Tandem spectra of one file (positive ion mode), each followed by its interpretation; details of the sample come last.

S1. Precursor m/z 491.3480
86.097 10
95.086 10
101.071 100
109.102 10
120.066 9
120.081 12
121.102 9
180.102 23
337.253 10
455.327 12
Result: Ion formula probably C28H47N2O5+. Estimated probability 0.79. Retention time: 205 s.
Peaks: 86.097 C5H12N+; 95.086 C7H11+; 101.071 C4H9N2O+; 109.102 C8H13+; 120.066 C4H10NO3+; 120.081 C8H10N+; 121.102 C9H13+; 180.102 C10H14NO2+; 455.327 C28H43N2O3+

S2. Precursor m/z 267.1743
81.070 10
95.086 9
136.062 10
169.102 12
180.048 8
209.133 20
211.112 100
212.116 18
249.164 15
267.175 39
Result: Composition C19H23O+; not identified further. Estimated probability 0.99. Retention time: 203 s.
Peaks: 81.070 C6H9+; 95.086 C7H11+; 169.102 C13H13+; 209.133 C16H17+; 211.112 C15H15O+; 249.164 C19H21+; 267.175 C19H23O+ (precursor)

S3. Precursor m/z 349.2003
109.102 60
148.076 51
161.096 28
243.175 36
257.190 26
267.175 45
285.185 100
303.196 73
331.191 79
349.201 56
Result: Ion C20H29O5+, likely [M+H]+ of C20H28O5; structure open. Estimated probability 0.99. Retention time: 196 s.
Chance of each structure for C20H28O5 [M+H]+: Gibberellin A53, C=C1CC23CC1(O)CCC2C1(C)CCCC(C)(C(=O)O)C1C3C(=O)O 0.08; C=C1CC(=O)C2C(C)(C(=O)O)CCCC2(C)C1CCC(C)=CC(=O)O 0.03; not listed 0.89
Peaks: 109.102 C8H13+; 161.096 C11H13O+; 243.175 C17H23O+; 257.190 C18H25O+; 267.175 C19H23O+; 285.185 C19H25O2+; 303.196 C19H27O3+; 331.191 C20H27O4+; 349.201 C20H29O5+ (precursor)

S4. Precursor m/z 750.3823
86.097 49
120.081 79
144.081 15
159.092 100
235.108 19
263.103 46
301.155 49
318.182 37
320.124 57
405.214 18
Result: Ion C38H52N7O9+, likely [M+H]+ of C38H51N7O9; structure open. Likely class: Polypeptides. Estimated probability 0.96. Retention time: 206 s.
Peaks: 86.097 C5H12N+; 120.081 C8H10N+; 144.081 C10H10N+; 159.092 C10H11N2+; 235.108 C12H15N2O3+; 263.103 C13H15N2O4+; 301.155 C17H21N2O3+; 318.182 C17H24N3O3+; 320.124 C15H18N3O5+

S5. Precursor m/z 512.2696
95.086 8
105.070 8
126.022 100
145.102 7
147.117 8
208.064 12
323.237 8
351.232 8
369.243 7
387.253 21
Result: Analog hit: taurohyocholic acid | CC(CCC(=O)NCCS(=O)(=O)O)C1CCC2C3C(O)C(O)C4CC(O)CCC4(C)C3CCC12C | [M+H-2H2O]+ | delta +31.9898 | +O2. (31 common, 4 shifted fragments) That gives C26H42NO7S+. Probably two more oxygens; the site is not known. The link is tentative. Retention time: 197 s.
Peaks: 95.086 C7H11+; 105.070 C8H9+; 126.022 C2H8NO3S+; 145.102 C11H13+; 147.117 C11H15+; 208.064 C7H14NO4S+; 351.232 C24H31O2+; 369.243 C24H33O3+; 387.253 C24H35O4+

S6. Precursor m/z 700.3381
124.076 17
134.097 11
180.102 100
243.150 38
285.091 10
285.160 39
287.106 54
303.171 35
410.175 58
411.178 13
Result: Ion C35H50N5O8S+, likely [M+H]+ of C35H49N5O8S; structure open. Likely class: Tetrapyrroles and derivatives. Estimated probability 0.93. Retention time: 210 s.
Chance of each structure for C35H49N5O8S [M+H]+: CCC1=C(C)C(Cc2[nH]c(Cc3[nH]c(CC4NC(=O)C(C)=C4CC)c(C)c3CCC(=O)O)c(CCC(=O)NCCS(=O)(=O)O)c2C)NC1=O (in silico) 0.06; CCC1=C(C)C(Cc2[nH]c(Cc3[nH]c(CC4NC(=O)C(C)=C4CC)c(C)c3CCC(=O)NCCS(=O)(=O)O)c(CCC(=O)O)c2C)NC1=O (in silico) 0.05; not listed 0.89
Peaks: 124.076 C7H10NO+; 134.097 C9H12N+; 180.102 C10H14NO2+; 243.150 C15H19N2O+; 303.171 C17H23N2O3+; 410.175 C19H28N3O5S+

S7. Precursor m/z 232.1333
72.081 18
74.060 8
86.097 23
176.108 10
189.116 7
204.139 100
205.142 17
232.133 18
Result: Composition C14H18NO2+; not identified further. Estimated probability 1.00. Retention time: 214 s.
Peaks: 72.081 C4H10N+; 74.060 C3H8NO+; 86.097 C5H12N+; 176.108 C11H14NO+; 204.139 C13H18NO+; 232.133 C14H18NO2+ (precursor)

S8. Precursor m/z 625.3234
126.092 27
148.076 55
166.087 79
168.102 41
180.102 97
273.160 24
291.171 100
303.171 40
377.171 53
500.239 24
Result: Ion C33H45N4O8+, likely [M+H]+ of C33H44N4O8; structure open. Likely class: Tetrapyrroles and derivatives. Estimated probability 0.92. Retention time: 214 s.
Peaks: 126.092 C7H12NO+; 148.076 C9H10NO+; 166.087 C9H12NO2+; 168.102 C9H14NO2+; 180.102 C10H14NO2+; 273.160 C16H21N2O2+; 291.171 C16H23N2O3+; 303.171 C17H23N2O3+; 377.171 C19H25N2O6+; 500.239 C26H34N3O7+

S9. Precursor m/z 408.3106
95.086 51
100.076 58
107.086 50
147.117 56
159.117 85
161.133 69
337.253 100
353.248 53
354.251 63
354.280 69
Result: Ion C24H42NO4+, likely [M+H]+ of C24H41NO4; structure open. Likely class: Steroids and steroid derivatives. Estimated probability 0.81. Retention time: 212 s.
Chance of each structure for C24H41NO4 [M+H]+: CC(CCC(N)=O)C1CCC2C3C(O)C(O)C4CC(O)CCC4(C)C3CCC12C (in silico) 0.13; CC(CCC(N)=O)C1CCC2C3C(O)CC4CC(O)CCC4(C)C3CC(O)C12C 0.04; not listed 0.83
Peaks: 95.086 C7H11+; 100.076 C5H10NO+; 107.086 C8H11+; 147.117 C11H15+; 159.117 C12H15+; 161.133 C12H17+; 337.253 C24H33O+; 354.280 C24H36NO+

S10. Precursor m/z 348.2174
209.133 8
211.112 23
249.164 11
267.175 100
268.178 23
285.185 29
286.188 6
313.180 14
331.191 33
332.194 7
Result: Ion C20H30NO4+, likely [M+NH4]+ of C20H26O4; structure open. Estimated probability 0.97. Retention time: 201 s.
Chance of each structure for C20H26O4 [M+NH4]+: 15-Hydroxy-7-oxodehydroabietic acid, CC(C)(O)c1ccc2c(c1)C(=O)CC1C(C)(C(=O)O)CCCC21C 0.12; C=C1C(=O)C23CCC4C(C)(C(=O)O)CCCC4(C)C2=CCC1(O)C3 0.05; C=C1C(=O)C23CCC4C5(C)CCCC4(OC5=O)C2(C)CCC1(O)C3 0.04; not listed 0.79
Peaks: 249.164 C19H21+; 267.175 C19H23O+; 285.185 C19H25O2+; 313.180 C20H25O3+; 331.191 C20H27O4+

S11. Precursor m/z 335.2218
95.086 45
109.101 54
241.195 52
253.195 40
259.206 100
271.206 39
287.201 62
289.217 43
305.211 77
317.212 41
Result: Composition C20H31O4+; not identified further. Estimated probability 1.00. Retention time: 200 s.
Peaks: 95.086 C7H11+; 109.101 C8H13+; 241.195 C18H25+; 253.195 C19H25+; 259.206 C18H27O+; 271.206 C19H27O+; 287.201 C19H27O2+; 289.217 C19H29O2+; 305.211 C19H29O3+; 317.212 C20H29O3+

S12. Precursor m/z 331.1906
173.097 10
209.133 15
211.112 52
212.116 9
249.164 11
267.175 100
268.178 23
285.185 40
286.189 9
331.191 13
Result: Composition C20H27O4+; not identified further. Likely class: Prenol lipids. Estimated probability 1.00. Retention time: 192 s.
Peaks: 173.097 C12H13O+; 209.133 C16H17+; 211.112 C15H15O+; 249.164 C19H21+; 267.175 C19H23O+; 285.185 C19H25O2+; 331.191 C20H27O4+ (precursor)

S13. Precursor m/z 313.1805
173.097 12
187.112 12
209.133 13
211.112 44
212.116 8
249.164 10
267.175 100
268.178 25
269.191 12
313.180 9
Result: Composition C20H25O3+; not identified further. Estimated probability 1.00. Retention time: 200 s.
Peaks: 173.097 C12H13O+; 187.112 C13H15O+; 209.133 C16H17+; 211.112 C15H15O+; 249.164 C19H21+; 267.175 C19H23O+; 269.191 C19H25O+; 313.180 C20H25O3+ (precursor)

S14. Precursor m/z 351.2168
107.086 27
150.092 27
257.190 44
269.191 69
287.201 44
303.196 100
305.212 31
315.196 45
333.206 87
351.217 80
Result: Composition C20H31O5+; not identified further. Likely class: Prenol lipids. Estimated probability 1.00. Retention time: 202 s.
Peaks: 107.086 C8H11+; 257.190 C18H25O+; 269.191 C19H25O+; 287.201 C19H27O2+; 303.196 C19H27O3+; 305.212 C19H29O3+; 315.196 C20H27O3+; 333.206 C20H29O4+; 351.217 C20H31O5+ (precursor)

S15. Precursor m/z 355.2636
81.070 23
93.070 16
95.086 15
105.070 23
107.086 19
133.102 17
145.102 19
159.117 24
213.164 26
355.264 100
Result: Composition C24H35O2+; not identified further. Likely class: Steroids and steroid derivatives. Estimated probability 1.00. Retention time: 207 s.
Peaks: 81.070 C6H9+; 93.070 C7H9+; 95.086 C7H11+; 105.070 C8H9+; 107.086 C8H11+; 133.102 C10H13+; 145.102 C11H13+; 159.117 C12H15+; 213.164 C16H21+; 355.264 C24H35O2+ (precursor)

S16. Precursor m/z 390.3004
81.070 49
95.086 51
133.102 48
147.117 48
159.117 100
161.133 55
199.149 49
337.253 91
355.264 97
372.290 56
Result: Composition C24H40NO3+; not identified further. Likely class: Steroids and steroid derivatives. Estimated probability 1.00. Retention time: 212 s.
Peaks: 81.070 C6H9+; 95.086 C7H11+; 133.102 C10H13+; 147.117 C11H15+; 159.117 C12H15+; 161.133 C12H17+; 199.149 C15H19+; 337.253 C24H33O+; 355.264 C24H35O2+; 372.290 C24H38NO2+

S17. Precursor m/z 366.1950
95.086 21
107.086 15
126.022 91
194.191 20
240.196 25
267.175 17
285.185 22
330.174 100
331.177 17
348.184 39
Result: Ion C16H32NO6S+, likely [M+H]+ of C16H31NO6S; structure open. Estimated probability 0.96. Retention time: 210 s.
Chance of each structure for C16H31NO6S [M+H]+: O=C(O)CCCCCCCCCCCCC(=O)NCCS(=O)(=O)O (in silico) 0.18; not listed 0.82
Peaks: 95.086 C7H11+; 107.086 C8H11+; 126.022 C2H8NO3S+; 194.191 C13H24N+; 240.196 C14H26NO2+; 330.174 C16H28NO4S+; 348.184 C16H30NO5S+

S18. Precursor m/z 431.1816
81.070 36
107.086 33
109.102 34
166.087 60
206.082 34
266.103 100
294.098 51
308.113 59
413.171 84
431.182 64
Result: Best formula C22H26N2O7 as [M+H]+; not identified further. Retention time: 200 s.
Peaks: 81.070 C6H9+; 107.086 C8H11+; 109.102 C8H13+; 166.087 C9H12NO2+; 206.082 C11H12NO3+; 266.103 C13H16NO5+; 294.098 C14H16NO6+; 308.113 C15H18NO6+; 413.171 C22H25N2O6+; 431.182 C22H27N2O7+ (precursor)

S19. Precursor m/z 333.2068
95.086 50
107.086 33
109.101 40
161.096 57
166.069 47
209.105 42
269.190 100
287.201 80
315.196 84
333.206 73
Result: Composition C20H29O4+; not identified further. Estimated probability 1.00. Retention time: 211 s.
Peaks: 95.086 C7H11+; 107.086 C8H11+; 109.101 C8H13+; 161.096 C11H13O+; 269.190 C19H25O+; 287.201 C19H27O2+; 315.196 C20H27O3+; 333.206 C20H29O4+ (precursor)

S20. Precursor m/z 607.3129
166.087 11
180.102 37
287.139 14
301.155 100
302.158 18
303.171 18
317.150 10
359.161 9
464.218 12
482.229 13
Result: Ion C33H43N4O7+, likely [M+H]+ of C33H42N4O7; structure open. Likely class: Tetrapyrroles and derivatives. Estimated probability 0.97. Retention time: 198 s.
Peaks: 166.087 C9H12NO2+; 180.102 C10H14NO2+; 287.139 C16H19N2O3+; 301.155 C17H21N2O3+; 303.171 C17H23N2O3+; 317.150 C17H21N2O4+; 359.161 C19H23N2O5+; 464.218 C26H30N3O5+; 482.229 C26H32N3O6+

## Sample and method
Source: Mus musculus
Mass spectrometer: Q-Exactive
Run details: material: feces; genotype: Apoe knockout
Data set: ApoEKO IHC mousegut
